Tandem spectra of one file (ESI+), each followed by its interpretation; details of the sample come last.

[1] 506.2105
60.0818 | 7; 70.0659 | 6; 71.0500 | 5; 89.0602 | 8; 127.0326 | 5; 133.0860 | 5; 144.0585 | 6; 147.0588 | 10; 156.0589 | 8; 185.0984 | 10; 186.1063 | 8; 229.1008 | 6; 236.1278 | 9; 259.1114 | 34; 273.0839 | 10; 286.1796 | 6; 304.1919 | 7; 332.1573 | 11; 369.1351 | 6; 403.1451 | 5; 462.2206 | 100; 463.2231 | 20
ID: No annotation. It comes off at 714 s.

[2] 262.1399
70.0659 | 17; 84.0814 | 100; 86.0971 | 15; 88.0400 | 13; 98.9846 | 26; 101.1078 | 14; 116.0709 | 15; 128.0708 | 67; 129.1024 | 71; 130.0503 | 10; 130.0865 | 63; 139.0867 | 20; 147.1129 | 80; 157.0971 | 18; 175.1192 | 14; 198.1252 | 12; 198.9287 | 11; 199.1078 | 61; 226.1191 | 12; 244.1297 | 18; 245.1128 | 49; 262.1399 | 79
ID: Likely formula C10H19N3O5 ([M+H]+, ion C10H20N3O5+). Likely class: Carboxylic acids and derivatives. It comes off at 717 s.
Peak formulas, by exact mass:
  70.0659 C4H8N+ loss of C6H12N2O5
  84.0814 C5H10N+ loss of C5H10N2O5
  86.0971 C5H12N+ loss of C5H8N2O5
  88.0400 C3H6NO2+ loss of C7H14N2O3
  101.1078 C5H13N2+ loss of C5H7NO5
  116.0709 C5H10NO2+ loss of C5H10N2O3
  128.0708 C6H10NO2+ loss of C4H10N2O3
  129.1024 C6H13N2O+ loss of C4H7NO4
  130.0503 C5H8NO3+ loss of C5H12N2O2
  130.0865 C6H12NO2+ loss of C4H8N2O3
  139.0867 C7H11N2O+ loss of C3H9NO4
  147.1129 C6H15N2O2+ loss of C4H5NO3
  157.0971 C7H13N2O2+ loss of C3H7NO3
  198.1252 C9H16N3O2+ loss of CH2O2 + H2O
  199.1078 C9H15N2O3+ loss of CH5NO2
  226.1191 C10H16N3O3+ loss of 2 H2O
  244.1297 C10H18N3O4+ loss of H2O
  262.1399 C10H20N3O5+ (precursor)

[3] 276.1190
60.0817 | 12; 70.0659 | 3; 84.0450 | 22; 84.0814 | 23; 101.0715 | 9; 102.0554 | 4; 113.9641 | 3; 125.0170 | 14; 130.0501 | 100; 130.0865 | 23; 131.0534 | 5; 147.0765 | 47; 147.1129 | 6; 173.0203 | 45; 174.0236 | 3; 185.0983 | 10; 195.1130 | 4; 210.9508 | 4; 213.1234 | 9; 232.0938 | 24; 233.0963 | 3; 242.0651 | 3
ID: The ion is C10H18N3O6+. It comes off at 720 s.
Peak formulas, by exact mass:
  60.0817 C3H10N+
  84.0450 C4H6NO+ loss of C6H12N2O5
  84.0814 C5H10N+ loss of C5H8N2O6
  101.0715 C4H9N2O+ loss of C6H9NO5
  102.0554 C4H8NO2+ loss of C6H10N2O4
  130.0501 C5H8NO3+ loss of C5H10N2O3
  130.0865 C6H12NO2+ loss of C4H6N2O4
  147.0765 C5H11N2O3+ loss of C5H7NO3
  147.1129 C6H15N2O2+ loss of C4H3NO4
  173.0203 C5H5N2O5+ loss of C5H13NO
  232.0938 C8H14N3O5+ loss of C2H4O

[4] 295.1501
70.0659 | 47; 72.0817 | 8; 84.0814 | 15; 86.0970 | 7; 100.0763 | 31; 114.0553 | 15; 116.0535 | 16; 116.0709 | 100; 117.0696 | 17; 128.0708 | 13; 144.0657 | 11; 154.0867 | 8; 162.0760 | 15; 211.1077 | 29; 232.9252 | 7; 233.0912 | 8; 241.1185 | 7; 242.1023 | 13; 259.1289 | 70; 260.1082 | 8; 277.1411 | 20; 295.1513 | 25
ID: Likely formula C11H22N2O7 ([M+H]+, ion C11H23N2O7+). Likely class: Carboxylic acids and derivatives. It comes off at 720 s.
Ranked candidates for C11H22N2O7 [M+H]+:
  NC(CCCNCC(=O)C(O)C(O)C(O)CO)C(=O)O (in silico) 8%
  NC(CCCNC(C=O)C(O)C(O)C(O)CO)C(=O)O (in silico) 3%
  other 89%
Peak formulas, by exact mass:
  70.0659 C4H8N+
  72.0817 C4H10N+
  84.0814 C5H10N+
  86.0970 C5H12N+
  100.0763 C5H10NO+ loss of C6H13NO6
  114.0553 C5H8NO2+ loss of C6H15NO5
  116.0709 C5H10NO2+ loss of C6H13NO5
  117.0696 C9H9+ loss of C2H14N2O7
  128.0708 C6H10NO2+ loss of C5H13NO5
  144.0657 C6H10NO3+ loss of C5H13NO4
  154.0867 C8H12NO2+ loss of C3H11NO5
  162.0760 C6H12NO4+ loss of C5H11NO3
  211.1077 C10H15N2O3+ loss of CH8O4
  241.1185 C11H17N2O4+ loss of 3 H2O
  242.1023 C11H16NO5+ loss of 2 H2O + NH3
  259.1289 C11H19N2O5+ loss of 2 H2O
  277.1411 C11H21N2O6+ loss of H2O
  295.1513 C11H23N2O7+ (precursor)

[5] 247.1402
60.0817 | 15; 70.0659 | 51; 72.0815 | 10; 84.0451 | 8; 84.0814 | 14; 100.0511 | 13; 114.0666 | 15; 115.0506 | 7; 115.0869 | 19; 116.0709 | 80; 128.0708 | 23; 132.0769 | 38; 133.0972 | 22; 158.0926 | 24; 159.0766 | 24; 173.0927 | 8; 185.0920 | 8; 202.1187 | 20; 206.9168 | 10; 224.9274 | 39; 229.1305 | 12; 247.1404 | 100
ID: Likely formula C9H18N4O4 ([M+H]+, ion C9H19N4O4+). Likely class: Carboxylic acids and derivatives. It comes off at 726 s.
Peak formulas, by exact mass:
  60.0817 C3H10N+ loss of C6H9N3O4
  70.0659 C4H8N+ loss of C5H11N3O4
  72.0815 C4H10N+ loss of C5H9N3O4
  84.0451 C4H6NO+ loss of C5H13N3O3
  84.0814 C5H10N+ loss of C4H9N3O4
  100.0511 C3H6N3O+ loss of C6H13NO3
  114.0666 C4H8N3O+ loss of C5H11NO3
  115.0506 C4H7N2O2+ loss of C5H12N2O2
  115.0869 C5H11N2O+ loss of C4H8N2O3
  116.0709 C5H10NO2+ loss of C4H9N3O2
  128.0708 C6H10NO2+ loss of C3H9N3O2
  132.0769 C4H10N3O2+ loss of C5H9NO2
  133.0972 C5H13N2O2+ loss of C4H6N2O2
  158.0926 C6H12N3O2+ loss of C3H7NO2
  159.0766 C6H11N2O3+ loss of C3H8N2O
  173.0927 C7H13N2O3+ loss of C2H6N2O
  185.0920 C8H13N2O3+ loss of CH6N2O
  202.1187 C8H16N3O3+ loss of CH3NO
  229.1305 C9H17N4O3+ loss of H2O
  247.1404 C9H19N4O4+ (precursor)

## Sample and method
Organism: Streptomyces nojiriensis
Mass spectrometer: Q Exactive HF
Sample metadata: genotype: wild type; material: culture extract; genome: CP071139; strain: JCM 3382
Title: LC-MS/MS analaysis of Streptomyces nojiriensis JCM 3382 for secondary metabolite screening
MassIVE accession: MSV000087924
